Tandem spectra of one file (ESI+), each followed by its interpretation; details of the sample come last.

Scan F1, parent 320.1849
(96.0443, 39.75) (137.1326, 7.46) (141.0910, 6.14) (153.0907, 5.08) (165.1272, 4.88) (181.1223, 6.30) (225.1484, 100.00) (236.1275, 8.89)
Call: Composition C18H26NO4+; not identified further. Estimated probability 0.93. tR 234 s.
Peaks:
m/z 236.1275 C13H18NO3+ loss of C5H8O
m/z 225.1484 C13H21O3+ loss of C5H5NO
m/z 181.1223 C11H17O2+ loss of C7H9NO2
m/z 165.1272 C11H17O+ loss of C7H9NO3
m/z 153.0907 C9H13O2+ loss of C9H13NO2
m/z 141.0910 C8H13O2+ loss of C10H13NO2
m/z 137.1326 C10H17+ loss of C8H9NO4
m/z 96.0443 C5H6NO+

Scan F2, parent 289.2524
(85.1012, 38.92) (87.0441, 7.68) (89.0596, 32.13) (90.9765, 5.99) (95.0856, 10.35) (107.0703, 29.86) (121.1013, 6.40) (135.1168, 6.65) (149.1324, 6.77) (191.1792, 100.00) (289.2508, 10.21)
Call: Composition C20H33O+; not identified further. Estimated probability 1.00. tR 355 s.
Peaks:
m/z 289.2508 precursor
m/z 191.1792 C14H23+ loss of C6H10O
m/z 149.1324 C11H17+ loss of C9H16O
m/z 135.1168 C10H15+ loss of C10H18O
m/z 121.1013 C9H13+ loss of C11H20O
m/z 95.0856 C7H11+ loss of C13H22O
m/z 85.1012 C6H13+

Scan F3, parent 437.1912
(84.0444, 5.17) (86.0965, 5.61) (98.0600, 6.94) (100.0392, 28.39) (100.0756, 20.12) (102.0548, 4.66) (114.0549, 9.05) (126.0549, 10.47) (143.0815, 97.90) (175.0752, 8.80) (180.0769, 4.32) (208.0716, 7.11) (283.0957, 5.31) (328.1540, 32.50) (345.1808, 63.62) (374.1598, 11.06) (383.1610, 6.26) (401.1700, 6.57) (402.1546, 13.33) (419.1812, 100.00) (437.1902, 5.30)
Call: Likely formula C21H28N2O8 ([M+H]+, ion C21H29N2O8+). Estimated probability 0.95. tR 119 s.
Peaks:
m/z 437.1902 precursor
m/z 419.1812 C21H27N2O7+ loss of H2O
m/z 402.1546 C21H24NO7+ loss of H2O + NH3
m/z 401.1700 C21H25N2O6+ loss of 2 H2O
m/z 383.1610 C21H23N2O5+ loss of 3 H2O
m/z 374.1598 C20H24NO6+ loss of CH5NO2
m/z 345.1808 C19H25N2O4+ loss of C2H4O4
m/z 328.1540 C19H22NO4+ loss of C2H7NO4
m/z 175.0752 C11H11O2+
m/z 143.0815 C6H11N2O2+
m/z 126.0549 C6H8NO2+
m/z 114.0549 C5H8NO2+
m/z 102.0548 C4H8NO2+
m/z 100.0756 C5H10NO+
m/z 100.0392 C4H6NO2+
m/z 98.0600 C5H8NO+
m/z 86.0965 C5H12N+
m/z 84.0444 C4H6NO+

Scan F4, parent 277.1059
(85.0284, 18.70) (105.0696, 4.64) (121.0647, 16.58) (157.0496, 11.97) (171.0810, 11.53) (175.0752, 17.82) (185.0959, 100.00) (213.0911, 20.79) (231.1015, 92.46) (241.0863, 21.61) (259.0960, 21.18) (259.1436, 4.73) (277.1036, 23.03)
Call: Likely formula C15H16O5 ([M+H]+, ion C15H17O5+). Estimated probability 0.95. tR 189 s.
Possible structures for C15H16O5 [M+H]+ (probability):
Lactucin, C=C1C(=O)OC2C3C(CO)=CC(=O)C3=C(C)CC(O)C12 17%
CC1=C2C(O)C3(C)C(=CC2(O)OC1=O)C=CC(=O)C3C 6%
not listed 77%
Peaks:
m/z 277.1036 precursor
m/z 259.0960 C15H15O4+ loss of H2O
m/z 241.0863 C15H13O3+ loss of 2 H2O
m/z 231.1015 C14H15O3+ loss of CH2O2
m/z 213.0911 C14H13O2+ loss of CH2O2 + H2O
m/z 185.0959 C13H13O+ loss of C2H4O4
m/z 175.0752 C11H11O2+ loss of C4H6O3
m/z 171.0810 C12H11O+ loss of C3H6O4
m/z 157.0496 C7H9O4+ loss of C8H8O
m/z 121.0647 C8H9O+ loss of C7H8O4
m/z 105.0696 C8H9+ loss of C7H8O5
m/z 85.0284 C4H5O2+ loss of C11H12O3

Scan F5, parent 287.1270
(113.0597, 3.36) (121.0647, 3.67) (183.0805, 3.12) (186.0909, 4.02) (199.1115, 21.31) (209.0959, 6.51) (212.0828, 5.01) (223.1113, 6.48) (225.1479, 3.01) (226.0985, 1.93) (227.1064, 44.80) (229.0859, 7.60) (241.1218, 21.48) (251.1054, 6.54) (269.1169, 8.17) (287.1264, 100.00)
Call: Composition C17H19O4+; not identified further. Estimated probability 0.99. tR 210 s.
Peaks:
m/z 287.1264 precursor
m/z 269.1169 C17H17O3+ loss of H2O
m/z 251.1054 C17H15O2+ loss of 2 H2O
m/z 241.1218 C16H17O2+ loss of CH2O2
m/z 229.0859 C14H13O3+ loss of C3H6O
m/z 227.1064 C15H15O2+ loss of C2H4O2
m/z 223.1113 C16H15O+ loss of CH2O2 + H2O
m/z 212.0828 C14H12O2+•
m/z 209.0959 C15H13O+ loss of C2H6O3
m/z 199.1115 C14H15O+ loss of C3H4O3
m/z 183.0805 C13H11O+ loss of C4H8O3
m/z 121.0647 C8H9O+ loss of C9H10O3
m/z 113.0597 C6H9O2+ loss of C11H10O2

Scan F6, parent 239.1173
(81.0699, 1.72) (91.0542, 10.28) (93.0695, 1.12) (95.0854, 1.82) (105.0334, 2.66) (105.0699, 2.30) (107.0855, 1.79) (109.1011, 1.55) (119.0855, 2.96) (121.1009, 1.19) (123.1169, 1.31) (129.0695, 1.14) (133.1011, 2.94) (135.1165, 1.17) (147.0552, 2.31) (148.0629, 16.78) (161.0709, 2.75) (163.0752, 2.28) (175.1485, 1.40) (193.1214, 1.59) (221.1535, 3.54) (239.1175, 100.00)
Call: Ion formula probably C15H15N2O+. Estimated probability 0.81. tR 215 s.
Peaks:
m/z 239.1175 precursor
m/z 161.0709 C9H9N2O+ loss of C6H6
m/z 148.0629 C8H8N2O+•
m/z 147.0552 C8H7N2O+ loss of C7H8
m/z 129.0695 C10H9+ loss of C5H6N2O
m/z 119.0855 C9H11+ loss of C6H4N2O
m/z 107.0855 C8H11+ loss of C7H4N2O
m/z 105.0699 C8H9+ loss of C7H6N2O
m/z 105.0334 C7H5O+ loss of C8H10N2
m/z 95.0854 C7H11+ loss of C8H4N2O
m/z 93.0695 C7H9+ loss of C8H6N2O
m/z 91.0542 C7H7+ loss of C8H8N2O
m/z 81.0699 C6H9+ loss of C9H6N2O

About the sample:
Organism: Homo sapiens
MS platform: Q Exactive
Extract: methanol-water (1:1)
Method: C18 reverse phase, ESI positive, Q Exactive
Clinical group: no disease reported
Material: tooth powder
Data set: phase2 1000 teeth
